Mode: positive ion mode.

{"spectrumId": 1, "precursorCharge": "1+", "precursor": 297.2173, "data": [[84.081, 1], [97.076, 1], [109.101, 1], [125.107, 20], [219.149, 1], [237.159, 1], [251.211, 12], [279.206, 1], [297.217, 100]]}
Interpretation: C16H29N2O3+; most likely C16H28N2O3 as [M+H]+. No structure assigned. Estimated probability 0.73. RT 265 s.
Assigned peaks: 297.217 = C16H29N2O3+ (precursor); 251.211 = C15H27N2O+ (loss of CH2O2); 237.159 = C13H21N2O2+ (loss of C3H8O); 219.149 = C13H19N2O+ (loss of C3H10O2); 125.107 = C7H13N2+

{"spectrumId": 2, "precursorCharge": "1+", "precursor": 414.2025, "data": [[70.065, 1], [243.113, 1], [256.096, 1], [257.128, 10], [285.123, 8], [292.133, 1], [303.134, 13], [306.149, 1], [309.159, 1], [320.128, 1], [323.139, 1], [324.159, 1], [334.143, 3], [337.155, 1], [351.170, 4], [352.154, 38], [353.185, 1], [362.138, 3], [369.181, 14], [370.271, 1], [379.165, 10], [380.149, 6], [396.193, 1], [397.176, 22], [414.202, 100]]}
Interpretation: Composition C22H28N3O5+; not identified further. Estimated probability 0.99. RT 279 s.
Assigned peaks: 414.202 = C22H28N3O5+ (precursor); 397.176 = C22H25N2O5+ (loss of NH3); 379.165 = C22H23N2O4+ (loss of H2O + NH3); 369.181 = C21H25N2O4+ (loss of CH3NO); 352.154 = C21H22NO4+ (loss of CH6N2O); 351.170 = C21H23N2O3+ (loss of CH5NO2); 334.143 = C21H20NO3+ (loss of CH8N2O2); 303.134 = C16H19N2O4+; 285.123 = C16H17N2O3+; 257.128 = C15H17N2O2+

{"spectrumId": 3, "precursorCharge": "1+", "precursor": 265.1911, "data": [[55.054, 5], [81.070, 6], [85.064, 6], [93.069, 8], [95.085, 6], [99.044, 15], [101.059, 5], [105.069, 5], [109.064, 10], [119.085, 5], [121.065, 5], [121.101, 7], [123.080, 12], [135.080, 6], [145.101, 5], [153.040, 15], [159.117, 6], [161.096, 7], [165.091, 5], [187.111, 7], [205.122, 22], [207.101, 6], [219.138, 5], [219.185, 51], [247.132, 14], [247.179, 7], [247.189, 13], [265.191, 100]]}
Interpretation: Composition C15H25N2O2+; not identified further. Estimated probability 0.99. RT 273 s.
Assigned peaks: 265.191 = C15H25N2O2+ (precursor); 219.185 = C14H23N2+ (loss of CH2O2); 219.138 = C14H19O2+ (loss of CH6N2); 205.122 = C13H17O2+ (loss of C2H8N2); 187.111 = C13H15O+ (loss of C2H10N2O); 165.091 = C10H13O2+; 161.096 = C11H13O+; 159.117 = C12H15+; 145.101 = C11H13+; 135.080 = C9H11O+; 123.080 = C8H11O+; 121.101 = C9H13+; 121.065 = C8H9O+; 119.085 = C9H11+; 109.064 = C7H9O+; 105.069 = C8H9+; 101.059 = C5H9O2+; 99.044 = C5H7O2+; 95.085 = C7H11+; 93.069 = C7H9+; 85.064 = C5H9O+; 81.070 = C6H9+; 55.054 = C4H7+

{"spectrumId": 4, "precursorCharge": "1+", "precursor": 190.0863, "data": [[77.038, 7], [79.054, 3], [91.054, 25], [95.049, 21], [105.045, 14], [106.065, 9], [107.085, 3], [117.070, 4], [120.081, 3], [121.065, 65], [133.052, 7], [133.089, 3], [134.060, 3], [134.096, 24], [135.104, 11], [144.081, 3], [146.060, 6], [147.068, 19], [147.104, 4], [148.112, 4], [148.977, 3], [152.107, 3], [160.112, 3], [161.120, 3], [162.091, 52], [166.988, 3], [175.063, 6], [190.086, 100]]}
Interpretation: Composition C11H12NO2+; not identified further. Estimated probability 1.00. RT 285 s.
Assigned peaks: 190.086 = C11H12NO2+ (precursor); 162.091 = C10H12NO+ (loss of CO); 147.068 = C9H9NO+•; 146.060 = C9H8NO+ (loss of C2H4O); 144.081 = C10H10N+ (loss of CH2O2); 134.096 = C9H12N+ (loss of C2O2); 134.060 = C8H8NO+ (loss of C3H4O); 133.052 = C8H7NO+•; 121.065 = C8H9O+ (loss of C3H3NO); 120.081 = C8H10N+ (loss of C3H2O2); 117.070 = C9H9+ (loss of C2H3NO2); 107.085 = C8H11+ (loss of C3HNO2); 106.065 = C7H8N+ (loss of C4H4O2); 95.049 = C6H7O+ (loss of C5H5NO); 91.054 = C7H7+ (loss of C4H5NO2); 79.054 = C6H7+; 77.038 = C6H5+

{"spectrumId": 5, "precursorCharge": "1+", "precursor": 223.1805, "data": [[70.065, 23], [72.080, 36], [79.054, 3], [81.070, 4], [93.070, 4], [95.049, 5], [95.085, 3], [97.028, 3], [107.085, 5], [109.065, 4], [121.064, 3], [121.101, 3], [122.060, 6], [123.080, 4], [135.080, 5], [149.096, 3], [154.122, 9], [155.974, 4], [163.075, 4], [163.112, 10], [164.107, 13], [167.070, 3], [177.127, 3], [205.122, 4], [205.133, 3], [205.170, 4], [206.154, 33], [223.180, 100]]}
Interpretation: C13H23N2O+; most likely C13H22N2O as [M+H]+. No structure assigned. Estimated probability 0.95. RT 276 s.
Assigned peaks: 223.180 = C13H23N2O+ (precursor); 206.154 = C13H20NO+ (loss of NH3); 205.170 = C13H21N2+ (loss of H2O); 177.127 = C12H17O+ (loss of CH6N2); 164.107 = C10H14NO+ (loss of C3H9N); 163.112 = C11H15O+ (loss of C2H8N2); 154.122 = C9H16NO+ (loss of C4H7N); 149.096 = C10H13O+ (loss of C3H10N2); 135.080 = C9H11O+ (loss of C4H12N2); 123.080 = C8H11O+; 122.060 = C7H8NO+; 121.101 = C9H13+; 121.064 = C8H9O+; 109.065 = C7H9O+; 107.085 = C8H11+; 95.085 = C7H11+; 95.049 = C6H7O+; 93.070 = C7H9+; 81.070 = C6H9+; 79.054 = C6H7+; 72.080 = C4H10N+; 70.065 = C4H8N+

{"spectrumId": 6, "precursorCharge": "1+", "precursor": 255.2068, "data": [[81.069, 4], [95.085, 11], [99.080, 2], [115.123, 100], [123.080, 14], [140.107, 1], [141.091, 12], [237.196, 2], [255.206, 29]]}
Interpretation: Composition C14H27N2O2+; not identified further. Estimated probability 0.99. RT 269 s.
Assigned peaks: 255.206 = C14H27N2O2+ (precursor); 141.091 = C8H13O2+; 123.080 = C8H11O+; 115.123 = C6H15N2+; 95.085 = C7H11+

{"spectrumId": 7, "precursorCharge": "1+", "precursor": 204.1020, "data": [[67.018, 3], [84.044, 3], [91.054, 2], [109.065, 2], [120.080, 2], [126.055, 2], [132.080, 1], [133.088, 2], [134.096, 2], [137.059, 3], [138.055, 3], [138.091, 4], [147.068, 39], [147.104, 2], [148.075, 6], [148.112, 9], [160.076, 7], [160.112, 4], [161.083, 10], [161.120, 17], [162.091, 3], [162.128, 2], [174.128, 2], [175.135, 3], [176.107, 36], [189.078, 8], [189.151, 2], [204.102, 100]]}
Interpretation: Composition C12H14NO2+; not identified further. Estimated probability 0.99. RT 285 s.
Assigned peaks: 204.102 = C12H14NO2+ (precursor); 189.078 = C11H11NO2+•; 176.107 = C11H14NO+ (loss of CO); 162.091 = C10H12NO+ (loss of C2H2O); 161.083 = C10H11NO+•; 160.112 = C11H14N+ (loss of CO2); 160.076 = C10H10NO+ (loss of C2H4O); 148.112 = C10H14N+ (loss of C2O2); 148.075 = C9H10NO+ (loss of C3H4O); 147.068 = C9H9NO+•; 138.091 = C8H12NO+ (loss of C4H2O); 138.055 = C7H8NO2+ (loss of C5H6); 137.059 = C8H9O2+ (loss of C4H5N); 134.096 = C9H12N+ (loss of C3H2O2); 126.055 = C6H8NO2+ (loss of C6H6); 120.080 = C8H10N+ (loss of C4H4O2); 109.065 = C7H9O+ (loss of C5H5NO); 91.054 = C7H7+; 84.044 = C4H6NO+; 67.018 = C4H3O+

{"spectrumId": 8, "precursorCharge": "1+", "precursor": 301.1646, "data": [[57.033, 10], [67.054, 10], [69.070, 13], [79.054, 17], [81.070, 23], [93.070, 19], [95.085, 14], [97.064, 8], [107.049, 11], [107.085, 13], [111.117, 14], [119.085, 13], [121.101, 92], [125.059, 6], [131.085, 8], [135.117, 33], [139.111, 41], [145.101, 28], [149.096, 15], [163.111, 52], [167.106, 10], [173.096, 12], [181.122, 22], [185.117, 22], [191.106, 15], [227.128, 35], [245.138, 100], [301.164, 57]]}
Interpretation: Composition C15H25O6+; not identified further. Estimated probability 0.99. RT 287 s.
Assigned peaks: 301.164 = C15H25O6+ (precursor); 245.138 = C12H21O5+ (loss of C3H4O); 227.128 = C12H19O4+ (loss of C3H6O2); 191.106 = C12H15O2+; 185.117 = C10H17O3+; 181.122 = C11H17O2+; 173.096 = C12H13O+; 167.106 = C10H15O2+; 163.111 = C11H15O+; 149.096 = C10H13O+; 145.101 = C11H13+; 139.111 = C9H15O+; 135.117 = C10H15+; 131.085 = C10H11+; 125.059 = C7H9O2+; 121.101 = C9H13+; 119.085 = C9H11+; 111.117 = C8H15+; 107.085 = C8H11+; 107.049 = C7H7O+; 97.064 = C6H9O+; 95.085 = C7H11+; 93.070 = C7H9+; 81.070 = C6H9+; 79.054 = C6H7+; 69.070 = C5H9+; 67.054 = C5H7+; 57.033 = C3H5O+

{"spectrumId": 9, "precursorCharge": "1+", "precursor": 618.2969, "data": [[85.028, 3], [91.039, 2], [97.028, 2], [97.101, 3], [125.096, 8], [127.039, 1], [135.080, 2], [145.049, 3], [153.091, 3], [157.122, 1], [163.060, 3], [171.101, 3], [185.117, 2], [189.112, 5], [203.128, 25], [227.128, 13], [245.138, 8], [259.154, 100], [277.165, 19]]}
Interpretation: C25H48NO16+; most likely C25H44O16 as [M+NH4]+. No structure assigned. Likely class: Glycerolipids. Estimated probability 0.99. RT 284 s.
Structure candidates for C25H44O16 [M+NH4]+, most likely first: COC(=O)CCCCCCCC(=O)OCC(COC1OC(CO)C(O)C(O)C1O)OC1OC(CO)C(O)C(O)C1O (in silico), p=9%; COC(=O)CCCCCCCC(=O)OCC(O)COC1OC(COC2OC(CO)C(O)C(O)C2O)C(O)C(O)C1O (in silico), p=3%; other, p=88%
Assigned peaks: 277.165 = C13H25O6+; 259.154 = C13H23O5+; 245.138 = C12H21O5+; 227.128 = C12H19O4+; 203.128 = C10H19O4+; 189.112 = C9H17O4+; 125.096 = C8H13O+

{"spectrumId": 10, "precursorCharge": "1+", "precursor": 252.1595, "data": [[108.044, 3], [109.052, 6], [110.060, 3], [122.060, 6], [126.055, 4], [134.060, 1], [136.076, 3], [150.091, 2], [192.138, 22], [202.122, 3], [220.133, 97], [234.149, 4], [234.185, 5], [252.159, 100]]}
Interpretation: C14H22NO3+; most likely C14H21NO3 as [M+H]+. No structure assigned. Estimated probability 0.99. RT 271 s.
Structure candidates for C14H21NO3 [M+H]+, most likely first: COC(=O)CCCCCCCc1ccc(O)cn1 (in silico), p=10%; other, p=90%
Assigned peaks: 252.159 = C14H22NO3+ (precursor); 220.133 = C13H18NO2+ (loss of CH4O); 192.138 = C12H18NO+ (loss of C2H4O2); 122.060 = C7H8NO+

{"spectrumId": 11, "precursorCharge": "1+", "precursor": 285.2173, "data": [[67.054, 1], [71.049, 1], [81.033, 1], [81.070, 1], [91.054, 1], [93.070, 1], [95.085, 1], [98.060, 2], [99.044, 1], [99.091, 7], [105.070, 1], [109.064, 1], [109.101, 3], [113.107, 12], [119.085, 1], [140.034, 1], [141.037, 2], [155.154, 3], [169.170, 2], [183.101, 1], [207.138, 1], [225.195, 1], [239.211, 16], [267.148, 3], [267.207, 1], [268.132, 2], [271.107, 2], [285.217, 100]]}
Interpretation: Composition C15H29N2O3+; not identified further. Estimated probability 0.99. RT 268 s.
Assigned peaks: 285.217 = C15H29N2O3+ (precursor); 267.207 = C15H27N2O2+ (loss of H2O); 239.211 = C14H27N2O+ (loss of CH2O2); 225.195 = C13H25N2O+ (loss of C2H4O2); 207.138 = C13H19O2+ (loss of C2H10N2O); 183.101 = C10H15O3+; 169.170 = C10H21N2+; 155.154 = C9H19N2+; 140.034 = C6H6NO3+; 119.085 = C9H11+; 113.107 = C6H13N2+; 109.101 = C8H13+; 109.064 = C7H9O+; 105.070 = C8H9+; 99.091 = C5H11N2+; 99.044 = C5H7O2+; 98.060 = C5H8NO+; 95.085 = C7H11+; 93.070 = C7H9+; 91.054 = C7H7+; 81.070 = C6H9+; 81.033 = C5H5O+; 71.049 = C4H7O+; 67.054 = C5H7+

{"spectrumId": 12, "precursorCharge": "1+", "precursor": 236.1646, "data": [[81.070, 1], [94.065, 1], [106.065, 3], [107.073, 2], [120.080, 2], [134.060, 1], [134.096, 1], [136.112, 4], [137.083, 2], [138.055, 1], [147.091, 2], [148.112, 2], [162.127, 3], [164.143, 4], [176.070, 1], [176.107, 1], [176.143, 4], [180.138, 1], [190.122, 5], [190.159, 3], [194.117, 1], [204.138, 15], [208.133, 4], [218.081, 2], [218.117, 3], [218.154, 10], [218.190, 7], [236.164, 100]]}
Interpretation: Composition C14H22NO2+; not identified further. Estimated probability 0.99. RT 276 s.
Assigned peaks: 236.164 = C14H22NO2+ (precursor); 218.154 = C14H20NO+ (loss of H2O); 208.133 = C12H18NO2+ (loss of C2H4); 204.138 = C13H18NO+ (loss of CH4O); 194.117 = C11H16NO2+ (loss of C3H6); 190.159 = C13H20N+ (loss of CH2O2); 190.122 = C12H16NO+ (loss of C2H6O); 180.138 = C11H18NO+ (loss of C3H4O); 176.143 = C12H18N+ (loss of C2H4O2); 176.107 = C11H14NO+ (loss of C3H8O); 164.143 = C11H18N+ (loss of C3H4O2); 162.127 = C11H16N+ (loss of C3H6O2); 148.112 = C10H14N+ (loss of C4H8O2); 138.055 = C7H8NO2+ (loss of C7H14); 137.083 = C8H11NO+•; 136.112 = C9H14N+; 134.096 = C9H12N+; 134.060 = C8H8NO+; 120.080 = C8H10N+; 107.073 = C7H9N+•; 106.065 = C7H8N+; 94.065 = C6H8N+; 81.070 = C6H9+

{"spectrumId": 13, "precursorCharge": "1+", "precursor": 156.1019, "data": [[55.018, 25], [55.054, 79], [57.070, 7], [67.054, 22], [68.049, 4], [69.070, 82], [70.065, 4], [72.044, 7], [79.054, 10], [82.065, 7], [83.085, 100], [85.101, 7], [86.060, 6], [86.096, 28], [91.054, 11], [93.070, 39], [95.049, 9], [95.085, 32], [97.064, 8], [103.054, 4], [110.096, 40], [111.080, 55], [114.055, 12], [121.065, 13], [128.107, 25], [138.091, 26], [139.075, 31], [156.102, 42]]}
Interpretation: Composition C8H14NO2+; not identified further. Estimated probability 1.00. RT 264 s.
Assigned peaks: 156.102 = C8H14NO2+ (precursor); 139.075 = C8H11O2+ (loss of NH3); 138.091 = C8H12NO+ (loss of H2O); 128.107 = C7H14NO+ (loss of CO); 121.065 = C8H9O+ (loss of H2O + NH3); 114.055 = C5H8NO2+ (loss of C3H6); 111.080 = C7H11O+ (loss of CH3NO); 110.096 = C7H12N+ (loss of CH2O2); 103.054 = C8H7+ (loss of 2 H2O + NH3); 97.064 = C6H9O+ (loss of C2H5NO); 95.085 = C7H11+ (loss of CH3NO2); 95.049 = C6H7O+ (loss of C2H7NO); 93.070 = C7H9+ (loss of CH5NO2); 91.054 = C7H7+ (loss of CH7NO2); 86.096 = C5H12N+ (loss of C3H2O2); 86.060 = C4H8NO+ (loss of C4H6O); 85.101 = C6H13+ (loss of C2HNO2); 83.085 = C6H11+ (loss of C2H3NO2); 82.065 = C5H8N+ (loss of C3H6O2); 79.054 = C6H7+ (loss of C2H7NO2); 72.044 = C3H6NO+ (loss of C5H8O); 70.065 = C4H8N+ (loss of C4H6O2); 69.070 = C5H9+ (loss of C3H5NO2); 68.049 = C4H6N+ (loss of C4H8O2); 67.054 = C5H7+ (loss of C3H7NO2); 57.070 = C4H9+ (loss of C4H5NO2); 55.054 = C4H7+; 55.018 = C3H3O+

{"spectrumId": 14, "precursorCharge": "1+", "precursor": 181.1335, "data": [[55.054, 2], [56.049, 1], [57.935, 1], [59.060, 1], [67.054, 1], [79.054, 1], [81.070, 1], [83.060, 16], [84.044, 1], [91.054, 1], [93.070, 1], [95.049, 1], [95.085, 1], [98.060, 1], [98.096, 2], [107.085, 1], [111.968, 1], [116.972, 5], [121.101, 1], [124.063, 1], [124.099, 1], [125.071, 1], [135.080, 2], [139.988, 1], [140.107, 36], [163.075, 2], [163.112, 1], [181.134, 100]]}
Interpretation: Composition C10H17N2O+; not identified further. Estimated probability 0.99. RT 280 s.
Assigned peaks: 181.134 = C10H17N2O+ (precursor); 140.107 = C8H14NO+ (loss of C2H3N); 135.080 = C9H11O+ (loss of CH6N2); 98.096 = C6H12N+ (loss of C4H5NO); 83.060 = C4H7N2+ (loss of C6H10O); 55.054 = C4H7+

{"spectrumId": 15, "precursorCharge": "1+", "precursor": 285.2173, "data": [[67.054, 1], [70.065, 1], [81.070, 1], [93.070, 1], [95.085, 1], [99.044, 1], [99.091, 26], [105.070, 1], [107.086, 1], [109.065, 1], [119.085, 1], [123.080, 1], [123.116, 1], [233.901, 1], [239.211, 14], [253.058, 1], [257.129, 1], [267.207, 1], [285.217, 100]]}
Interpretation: C15H29N2O3+; most likely C15H28N2O3 as [M+H]+. No structure assigned. Estimated probability 0.84. RT 288 s.
Assigned peaks: 285.217 = C15H29N2O3+ (precursor); 239.211 = C14H27N2O+ (loss of CH2O2); 99.091 = C5H11N2+; 81.070 = C6H9+

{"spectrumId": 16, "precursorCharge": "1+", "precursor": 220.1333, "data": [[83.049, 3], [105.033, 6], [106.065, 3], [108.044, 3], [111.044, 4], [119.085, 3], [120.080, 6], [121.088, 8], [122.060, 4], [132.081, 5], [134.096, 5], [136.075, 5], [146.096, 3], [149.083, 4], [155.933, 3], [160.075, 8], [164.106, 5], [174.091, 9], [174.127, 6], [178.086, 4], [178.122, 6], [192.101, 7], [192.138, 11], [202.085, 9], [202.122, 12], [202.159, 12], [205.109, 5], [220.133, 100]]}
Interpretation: Composition C13H18NO2+; not identified further. Estimated probability 1.00. RT 279 s.
Assigned peaks: 220.133 = C13H18NO2+ (precursor); 205.109 = C12H15NO2+•; 202.122 = C13H16NO+ (loss of H2O); 192.138 = C12H18NO+ (loss of CO); 192.101 = C11H14NO2+ (loss of C2H4); 178.122 = C11H16NO+ (loss of C2H2O); 178.086 = C10H12NO2+ (loss of C3H6); 174.127 = C12H16N+ (loss of CH2O2); 174.091 = C11H12NO+ (loss of C2H6O); 164.106 = C10H14NO+ (loss of C3H4O); 160.075 = C10H10NO+ (loss of C3H8O); 149.083 = C9H11NO+•; 146.096 = C10H12N+ (loss of C3H6O2); 136.075 = C8H10NO+ (loss of C5H8O); 134.096 = C9H12N+ (loss of C4H6O2); 132.081 = C9H10N+ (loss of C4H8O2); 122.060 = C7H8NO+ (loss of C6H10O); 121.088 = C8H11N+•; 120.080 = C8H10N+; 119.085 = C9H11+; 111.044 = C6H7O2+; 108.044 = C6H6NO+; 106.065 = C7H8N+; 105.033 = C7H5O+; 83.049 = C5H7O+

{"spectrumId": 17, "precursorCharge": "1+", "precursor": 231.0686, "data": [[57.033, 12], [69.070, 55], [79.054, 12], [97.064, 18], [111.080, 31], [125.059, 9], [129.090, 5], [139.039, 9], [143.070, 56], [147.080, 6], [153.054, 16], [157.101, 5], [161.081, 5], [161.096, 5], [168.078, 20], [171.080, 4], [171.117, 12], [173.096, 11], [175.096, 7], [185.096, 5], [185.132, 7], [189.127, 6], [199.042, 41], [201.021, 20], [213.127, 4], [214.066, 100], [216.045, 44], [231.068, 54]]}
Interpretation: C10H15O4S+; most likely C10H14O4S as [M+H]+. No structure assigned. Estimated probability 1.00. RT 268 s.
Assigned peaks: 231.068 = C10H15O4S+ (precursor); 216.045 = C9H12O4S+•; 214.066 = C10H14O3S+•; 201.021 = C8H9O4S+ (loss of C2H6); 199.042 = C9H11O3S+ (loss of CH4O); 168.078 = C9H12O3+•; 161.081 = C7H13O4+ (loss of C3H2S); 153.054 = C8H9O3+ (loss of C2H6OS); 147.080 = C10H11O+ (loss of H4O3S); 143.070 = C7H11O3+ (loss of C3H4OS); 139.039 = C7H7O3+ (loss of C3H8OS); 129.090 = C7H13O2+; 125.059 = C7H9O2+; 111.080 = C7H11O+; 97.064 = C6H9O+; 79.054 = C6H7+; 69.070 = C5H9+; 57.033 = C3H5O+

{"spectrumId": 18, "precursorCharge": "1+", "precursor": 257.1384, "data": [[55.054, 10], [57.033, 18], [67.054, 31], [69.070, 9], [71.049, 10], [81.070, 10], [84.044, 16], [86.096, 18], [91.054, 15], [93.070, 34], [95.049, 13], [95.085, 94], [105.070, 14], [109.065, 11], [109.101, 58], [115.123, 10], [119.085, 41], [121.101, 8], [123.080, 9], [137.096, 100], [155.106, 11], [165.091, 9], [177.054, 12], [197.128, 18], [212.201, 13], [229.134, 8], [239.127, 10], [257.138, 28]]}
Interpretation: C13H21O5+ fits the precursor and fragments; [M+H]+ of C13H20O5. Structure not assigned. RT 272 s.
Assigned peaks: 257.138 = C13H21O5+ (precursor); 239.127 = C13H19O4+ (loss of H2O); 177.054 = C10H9O3+ (loss of C3H12O2); 165.091 = C10H13O2+ (loss of C3H8O3); 155.106 = C9H15O2+; 137.096 = C9H13O+; 123.080 = C8H11O+; 121.101 = C9H13+; 119.085 = C9H11+; 109.101 = C8H13+; 109.065 = C7H9O+; 105.070 = C8H9+; 95.085 = C7H11+; 95.049 = C6H7O+; 93.070 = C7H9+; 91.054 = C7H7+; 81.070 = C6H9+; 71.049 = C4H7O+; 69.070 = C5H9+; 67.054 = C5H7+; 57.033 = C3H5O+; 55.054 = C4H7+

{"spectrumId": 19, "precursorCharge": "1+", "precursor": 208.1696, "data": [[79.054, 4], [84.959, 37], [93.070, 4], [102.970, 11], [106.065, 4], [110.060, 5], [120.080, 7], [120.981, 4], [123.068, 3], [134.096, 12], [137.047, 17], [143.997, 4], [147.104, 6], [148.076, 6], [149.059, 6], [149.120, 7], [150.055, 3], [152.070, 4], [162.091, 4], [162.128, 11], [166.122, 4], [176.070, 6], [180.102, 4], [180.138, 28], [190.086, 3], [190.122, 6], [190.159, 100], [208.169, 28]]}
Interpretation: C13H22NO+; most likely C13H21NO as [M+H]+. No structure assigned. Estimated probability 0.93. RT 290 s.
Assigned peaks: 208.169 = C13H22NO+ (precursor); 190.159 = C13H20N+ (loss of H2O); 180.138 = C11H18NO+ (loss of C2H4); 162.128 = C11H16N+ (loss of C2H6O); 134.096 = C9H12N+ (loss of C4H10O); 120.080 = C8H10N+ (loss of C5H12O); 110.060 = C6H8NO+ (loss of C7H14); 106.065 = C7H8N+; 79.054 = C6H7+

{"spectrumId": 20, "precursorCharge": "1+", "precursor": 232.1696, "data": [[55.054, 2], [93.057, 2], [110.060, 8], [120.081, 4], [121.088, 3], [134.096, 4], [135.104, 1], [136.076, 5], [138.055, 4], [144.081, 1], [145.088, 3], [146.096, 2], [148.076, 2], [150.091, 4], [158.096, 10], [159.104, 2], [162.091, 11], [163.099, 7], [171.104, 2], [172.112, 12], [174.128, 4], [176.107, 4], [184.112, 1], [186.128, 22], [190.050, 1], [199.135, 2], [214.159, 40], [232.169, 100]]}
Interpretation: Composition C15H22NO+; not identified further. Estimated probability 1.00. RT 291 s.
Assigned peaks: 232.169 = C15H22NO+ (precursor); 214.159 = C15H20N+ (loss of H2O); 186.128 = C13H16N+ (loss of C2H6O); 176.107 = C11H14NO+ (loss of C4H8); 174.128 = C12H16N+ (loss of C3H6O); 172.112 = C12H14N+ (loss of C3H8O); 163.099 = C10H13NO+•; 162.091 = C10H12NO+ (loss of C5H10); 158.096 = C11H12N+ (loss of C4H10O); 150.091 = C9H12NO+ (loss of C6H10); 148.076 = C9H10NO+ (loss of C6H12); 146.096 = C10H12N+ (loss of C5H10O); 136.076 = C8H10NO+ (loss of C7H12); 134.096 = C9H12N+ (loss of C6H10O); 120.081 = C8H10N+; 110.060 = C6H8NO+; 55.054 = C4H7+

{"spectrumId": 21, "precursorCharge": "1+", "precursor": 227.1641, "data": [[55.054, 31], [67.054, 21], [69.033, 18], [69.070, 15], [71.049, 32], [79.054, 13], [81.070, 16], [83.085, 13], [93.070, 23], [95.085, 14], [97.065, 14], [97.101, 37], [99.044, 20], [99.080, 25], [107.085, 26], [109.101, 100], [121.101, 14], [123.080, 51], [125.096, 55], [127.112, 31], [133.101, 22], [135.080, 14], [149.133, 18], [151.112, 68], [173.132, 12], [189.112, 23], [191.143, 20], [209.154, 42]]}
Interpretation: C13H23O3+; most likely C13H22O3 as [M+H]+. No structure assigned. Estimated probability 0.83. RT 282 s.
Assigned peaks: 209.154 = C13H21O2+ (loss of H2O); 191.143 = C13H19O+ (loss of 2 H2O); 173.132 = C13H17+ (loss of 3 H2O); 151.112 = C10H15O+ (loss of C3H8O2); 149.133 = C11H17+ (loss of C2H6O3); 133.101 = C10H13+ (loss of C3H10O3); 127.112 = C8H15O+; 125.096 = C8H13O+; 123.080 = C8H11O+; 121.101 = C9H13+; 109.101 = C8H13+; 107.085 = C8H11+; 99.080 = C6H11O+; 99.044 = C5H7O2+; 97.101 = C7H13+; 97.065 = C6H9O+; 95.085 = C7H11+; 93.070 = C7H9+; 83.085 = C6H11+; 81.070 = C6H9+; 79.054 = C6H7+; 71.049 = C4H7O+; 69.070 = C5H9+; 69.033 = C4H5O+; 67.054 = C5H7+; 55.054 = C4H7+

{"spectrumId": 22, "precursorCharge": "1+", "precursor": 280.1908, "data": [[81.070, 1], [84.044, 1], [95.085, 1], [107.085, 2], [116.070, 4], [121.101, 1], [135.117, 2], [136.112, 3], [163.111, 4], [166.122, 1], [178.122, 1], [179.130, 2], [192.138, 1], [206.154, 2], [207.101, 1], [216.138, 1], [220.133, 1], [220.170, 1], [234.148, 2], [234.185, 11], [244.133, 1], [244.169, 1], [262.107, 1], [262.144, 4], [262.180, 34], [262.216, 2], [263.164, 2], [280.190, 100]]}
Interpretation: Composition C16H26NO3+; not identified further. Estimated probability 0.99. RT 289 s.
Assigned peaks: 280.190 = C16H26NO3+ (precursor); 263.164 = C16H23O3+ (loss of NH3); 262.180 = C16H24NO2+ (loss of H2O); 234.185 = C15H24NO+ (loss of CH2O2); 234.148 = C14H20NO2+ (loss of C2H6O); 206.154 = C13H20NO+ (loss of C3H6O2); 163.111 = C11H15O+; 136.112 = C9H14N+; 135.117 = C10H15+; 116.070 = C5H10NO2+; 107.085 = C8H11+

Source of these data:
MS platform: Orbitrap Fusion Lumos
This injection: method: positive mode, MS2, Orbitrap Fusion Lumos; material: algal extract
Dataset: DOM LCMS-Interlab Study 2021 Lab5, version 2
